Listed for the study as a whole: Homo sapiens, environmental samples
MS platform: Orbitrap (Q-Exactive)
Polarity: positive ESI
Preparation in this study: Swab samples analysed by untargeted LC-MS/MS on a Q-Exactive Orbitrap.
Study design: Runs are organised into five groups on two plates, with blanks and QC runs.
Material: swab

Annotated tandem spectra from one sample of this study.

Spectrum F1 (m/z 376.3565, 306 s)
376.358	100	C25H46NO+ (precursor)
91.055	44	C7H7+
119.086	41	C9H11+
284.294	19	C18H38NO+
149.060	16
95.086	7	C7H11+
120.089	5
268.299	5	C18H38N+
105.034	5	C7H5O+
92.058	4
89.060	4
87.045	4
256.263	4	C16H34NO+
285.298	4
-> Composition C25H46NO+; not identified further. Estimated probability 0.98.

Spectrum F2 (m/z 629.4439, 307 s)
89.060	100	C4H9O2+
199.169	73	C12H23O2+
133.086	54
87.045	23	C4H7O2+
227.127	20	C12H19O4+
177.112	18	C8H17O4+
125.096	15	C8H13O+
109.101	12	C8H13+
95.086	12	C7H11+
97.102	12	C7H13+
85.102	11	C6H13+
107.086	10	C8H11+
189.112	10	C9H17O4+
103.039	9	C4H7O3+
-> C31H65O12+; most likely C31H64O12 as [M+H]+. No structure assigned. Estimated probability 0.92.
Candidates for C31H64O12 [M+H]+, with the chance of each: CCCCCCCCCOCCOCCOCCOCCOCCOCCOCCOCCOCCOCCOCCO, p=0.35; other, p=0.65

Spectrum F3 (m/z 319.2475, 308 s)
301.237	100	C17H33O4+
302.240	26
101.060	26	C5H9O2+
83.050	24	C5H7O+
95.086	19	C7H11+
119.070	14	C5H11O3+
109.101	13	C8H13+
85.102	12	C6H13+
183.174	11	C12H23O+
89.060	9
81.070	6	C6H9+
83.086	6	C6H11+
137.081	5	C5H13O4+
214.253	4
-> C17H35O5+; most likely C17H34O5 as [M+H]+. No structure assigned. Estimated probability 0.99.
Candidates for C17H34O5 [M+H]+, with the chance of each: [3-hydroxy-2,2-bis(hydroxymethyl)propyl] dodecanoate, CCCCCCCCCCCC(=O)OCC(CO)(CO)CO, p=0.33; other, p=0.67

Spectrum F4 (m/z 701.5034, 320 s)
89.060	100	C4H9O2+
133.086	54
85.102	27	C6H13+
163.075	17	C10H11O2+
87.045	15	C4H7O2+
177.112	14	C8H17O4+
117.091	6	C6H13O2+
90.063	5
131.070	4	C6H11O3+
134.089	4
105.034	4
227.200	4
99.117	3
175.097	3
-> Composition C35H73O13+; not identified further. Estimated probability 0.99.

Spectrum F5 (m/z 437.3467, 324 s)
89.060	100	C4H9O2+
133.086	51
85.102	39	C6H13+
177.112	10	C8H17O4+
239.149	10	C10H23O6+
90.063	5
99.117	4	C7H15+
134.089	4
283.175	3
87.045	3	C4H7O2+
97.102	3	C7H13+
227.200	3
86.105	2
103.076	2	C5H11O2+
-> Level 3: related to the [M+H]+ ion of Laureth-5, CCCCCCCCCCCCOCCOCCOCCOCCOCCO, with +CH2O (+30.0106 Da). Ion C23H49O7+, neutral C23H48O7. The formula is firmer than the structure.

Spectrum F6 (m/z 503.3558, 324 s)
503.355	100	C25H52NaO8+ (precursor)
89.060	28	C4H9O2+
133.086	17
407.336	15	C22H47O6+
121.065	5	C8H9O+
177.112	5	C8H17O4+
85.102	4	C6H13+
239.148	4	C10H23O6+
165.091	4	C10H13O2+
359.206	4
408.340	3
291.231	3
360.210	2
247.206	2	C17H27O+
-> C25H52NaO8+; most likely C25H52O8 as [M+Na]+. No structure assigned. Likely class: Organooxygen compounds. This ion alone may not settle the call. Estimated probability 0.90.

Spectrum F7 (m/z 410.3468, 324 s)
89.060	100
133.086	55
85.102	49	C6H13+
195.122	23	C8H19O5+
393.320	21	C21H45O6+
239.149	18	C10H23O6+
177.112	16
253.164	10	C11H25O6+
394.324	7
99.117	6	C7H15+
151.096	5	C6H15O4+
141.164	5	C10H21+
90.063	5
134.089	4
-> C21H48NO6+; most likely C21H44O6 as [M+NH4]+. No structure assigned. Estimated probability 0.99.
Candidates for C21H44O6 [M+NH4]+, with the chance of each: 2-[2-[2-[2-(2-undecoxyethoxy)ethoxy]ethoxy]ethoxy]ethanol, CCCCCCCCCCCOCCOCCOCCOCCOCCO, p=0.11; CCCCCCCCCCOCC(C)OCCOCCOCCOCCO (in silico), p=0.06; CCCCCCCCCCOCCCOCCOCCOCCOCCO (in silico), p=0.05; other, p=0.78

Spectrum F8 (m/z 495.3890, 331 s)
89.060	100	C4H9O2+
133.086	55
85.102	51	C6H13+
177.112	11	C8H17O4+
239.149	7	C10H23O6+
87.045	7	C4H7O2+
117.091	6	C6H13O2+
99.117	6	C7H15+
103.039	4	C4H7O3+
90.064	4
97.102	4	C7H13+
83.086	4
141.164	4
86.105	3
-> Composition C26H55O8+; not identified further. Likely class: Organooxygen compounds. Estimated probability 0.99.

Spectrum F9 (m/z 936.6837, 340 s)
89.060	100	C4H9O2+
133.086	63
85.102	49	C6H13+
87.045	21	C4H7O2+
177.112	19	C8H17O4+
117.091	18	C6H13O2+
99.117	6	C7H15+
131.070	6	C6H11O3+
141.164	6	C10H21+
447.346	5	C28H47O4+
97.102	4	C7H13+
83.086	4	C6H11+
147.047	4
90.063	4
-> C46H98NO17+; most likely C46H94O17 as [M+NH4]+. No structure assigned. Estimated probability 0.95.
Candidates for C46H94O17 [M+NH4]+, with the chance of each: CCCCCCCCCCOCC(C)OCC(C)OCC(C)OCC(C)OCCOCCOCCOCCOCCOCCOCCOCCOCCOCCOCCOCCO (in silico), p=0.16; other, p=0.84

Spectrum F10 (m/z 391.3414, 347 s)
85.102	100	C6H13+
89.060	46
117.091	26	C6H13O2+
133.086	16
99.117	10	C7H15+
195.122	9	C8H19O5+
149.023	8
86.106	7
141.164	7	C10H21+
83.086	6	C6H11+
97.102	5	C7H13+
111.117	4	C8H15+
107.071	3	C4H11O3+
87.045	3
-> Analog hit: 3,6,9,12-Tetraoxatetracosan-1-ol | CCCCCCCCCCCCOCCOCCOCCOCCO | [M+H]+ | delta +28.0313 | +C2H4. So [M+H]+ of C22H46O5. Treat the relationship as a lead only.

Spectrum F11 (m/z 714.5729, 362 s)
85.102	100	C6H13+
89.060	74
589.428	61
133.086	45
117.091	37	C6H13O2+
590.432	27
285.278	25	C18H37O2+
634.458	20
227.237	20	C15H31O+
87.045	16	C4H7O2+
99.117	15	C7H15+
177.112	12
447.347	10
97.102	10	C7H13+
-> C37H80NO11+; most likely C37H76O11 as [M+NH4]+. No structure assigned. Estimated probability 0.94.
Candidates for C37H76O11 [M+NH4]+, with the chance of each: CCCCCCCCCCCCCCOCC(C)OCC(C)OCC(C)OCCOCCOCCOCCOCCOCCOCCO, p=0.18; CCCCCCCCCCCCCOCC(C)OCC(C)OCC(C)OCC(C)OCCOCCOCCOCCOCCOCCO, p=0.08; other, p=0.74

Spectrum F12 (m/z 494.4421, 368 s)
85.102	100	C6H13+
117.091	39	C6H13O2+
89.060	24
285.279	21
227.237	17	C15H31O+
99.117	15	C7H15+
133.086	11
447.347	10
113.133	9	C8H17+
87.045	9	C4H7O2+
97.102	8	C7H13+
477.416	7	C27H57O6+
86.105	7
169.195	7	C12H25+
-> C27H60NO6+; most likely C27H56O6 as [M+NH4]+. No structure assigned. Estimated probability 0.96.
Candidates for C27H56O6 [M+NH4]+, with the chance of each: CCCCCCCCCCCCOCC(C)OCC(C)OCC(C)OCC(C)OCC(C)O (in silico), p=0.20; CCCCCCCCCCCCOC(C)COC(C)COC(C)COC(C)COC(C)CO, p=0.07; other, p=0.73
